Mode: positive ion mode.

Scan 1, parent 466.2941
mass=325.2756;height=100 C20H37O3+
mass=294.2780;height=30 C19H36NO+
mass=326.2761;height=29
mass=139.1127;height=17 C9H15O+
mass=216.0616;height=15 C5H15NO6P+
mass=295.2872;height=12
mass=251.2312;height=11
mass=181.0180;height=10
mass=294.3526;height=9
mass=121.1001;height=9 C9H13+
mass=107.0811;height=9
mass=118.0844;height=9
mass=109.1007;height=9 C8H13+
mass=176.9863;height=9
mass=380.0709;height=9
mass=267.1494;height=9
mass=147.8621;height=9
mass=306.8449;height=8
Annotation: LPE 17:1, C22H44NO7P, [M+H]+; lysophosphatidylethanolamine by its class-specific fragments. RT 400 s.

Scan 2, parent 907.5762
mass=454.2913;height=100
mass=313.2727;height=34 C19H37O3+
mass=455.2955;height=32
mass=436.2796;height=22 C21H43NO6P+
mass=437.2870;height=14
mass=456.2953;height=7
mass=393.2399;height=6
mass=216.0603;height=6
mass=587.9128;height=4
Annotation: Ion formula C42H89N2O14P2+; adduct and structure open. Class: Glycerophospholipids. RT 406 s.

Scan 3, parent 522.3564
mass=184.0726;height=100 C5H15NO4P+
mass=124.9995;height=16 C2H6O4P+
mass=335.2338;height=14 C17H36O4P+
mass=339.2875;height=12 C21H39O3+
mass=163.0372;height=10
mass=195.0047;height=10 C5H8O6P+
mass=339.3554;height=9
mass=291.1957;height=9
mass=476.2241;height=9
mass=218.9017;height=8
mass=479.7659;height=8
mass=295.2334;height=8
mass=251.1228;height=8
mass=195.0833;height=8
mass=234.2397;height=8
mass=352.1359;height=8
mass=353.2185;height=8
mass=303.2026;height=8
Annotation: Ion formula C26H53NO7P+; adduct and structure open. Class: Glycerophospholipids. RT 412 s.

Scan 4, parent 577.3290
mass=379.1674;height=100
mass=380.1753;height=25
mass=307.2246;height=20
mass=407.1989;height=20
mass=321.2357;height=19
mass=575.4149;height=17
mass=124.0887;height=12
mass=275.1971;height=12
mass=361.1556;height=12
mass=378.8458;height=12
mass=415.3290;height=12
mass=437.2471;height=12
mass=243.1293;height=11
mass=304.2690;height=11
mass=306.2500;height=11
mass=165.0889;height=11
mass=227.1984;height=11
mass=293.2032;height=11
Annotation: Not annotated. RT 495 s.

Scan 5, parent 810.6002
mass=184.0731;height=100 C5H15NO4P+
mass=146.9816;height=15
mass=808.5834;height=14
mass=810.5959;height=11 C46H85NO8P+ (precursor)
mass=185.0756;height=6
mass=124.9976;height=4
mass=627.5413;height=4
mass=751.5179;height=4
Annotation: C46H85NO8P+; most likely C46H84NO8P as [M+H]+. No structure assigned. Class: Glycerophospholipids. RT 544 s.

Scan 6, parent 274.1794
mass=175.0626;height=100 C10H9NO2+•
mass=274.1785;height=94 C17H24NO2+ (precursor)
mass=147.0670;height=17 C9H9NO+•
mass=188.0711;height=16 C11H10NO2+ (loss of C6H14)
mass=146.0602;height=15 C9H8NO+
mass=121.0806;height=14
mass=100.8732;height=13
mass=176.1541;height=13
mass=123.0968;height=12
mass=104.0624;height=12 C8H8+•
mass=107.0847;height=12 C8H11+
mass=129.0647;height=10
mass=132.0857;height=10
mass=174.0583;height=10
mass=160.0737;height=10
mass=172.0863;height=10
mass=118.0568;height=10
mass=159.0676;height=10 C10H9NO+•
Annotation: C17H24NO2+; most likely C17H23NO2 as [M+H]+. No structure assigned. RT 564 s.
Candidates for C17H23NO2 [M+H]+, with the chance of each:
  3-hydroxy-2-octyl-1H-quinolin-4-one, CCCCCCCCc1nc2ccccc2c(O)c1O (in silico): 8%
  1-hydroxy-2-octylquinolin-4-one, CCCCCCCCc1cc(=O)c2ccccc2n1O: 5%
  something else: 87%

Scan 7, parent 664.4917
mass=523.4758;height=100
mass=524.4730;height=36
mass=211.1834;height=17
mass=254.2493;height=16 C16H32NO+
mass=596.3641;height=16
mass=111.1149;height=15
mass=212.2102;height=15
mass=211.2354;height=14
mass=313.2760;height=14 C22H35N+•
mass=282.2845;height=14
mass=309.1119;height=14
mass=277.2230;height=13
mass=286.1906;height=13
mass=429.2630;height=13 C19H42O8P+
mass=124.9386;height=13
mass=326.1684;height=13
mass=525.4799;height=13
mass=138.0548;height=12 C7H8NO2+
Annotation: Level 3: PE 30:0 | C35H70NO8P | [M+H]+. RT 565 s.

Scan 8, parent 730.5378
mass=589.5169;height=100 C38H69O4+
mass=184.0738;height=32 C5H15NO4P+
mass=590.5257;height=31 C34H73NO4P+
mass=125.1296;height=12
mass=234.2305;height=11
mass=591.5571;height=10
mass=185.0743;height=9
mass=591.5337;height=9 C38H71O4+
mass=123.1232;height=9
mass=219.2106;height=8 C16H27+
mass=282.2796;height=8 C18H36NO+
mass=109.1031;height=8
mass=361.1526;height=8
mass=120.9886;height=7
mass=164.0132;height=7
mass=207.1242;height=7
mass=286.9678;height=7
mass=560.5410;height=7 C37H70NO2+
Annotation: Ion formula C40H77NO8P+; adduct and structure open. Class: Glycerophospholipids. RT 790 s.

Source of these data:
Species: Pseudomonas aeruginosa
MS platform: maXis
Sample: treatment: no bicarbonate (control); strain: PACF08
Title: Bicarbonate and Pseudomonas 3D
Repository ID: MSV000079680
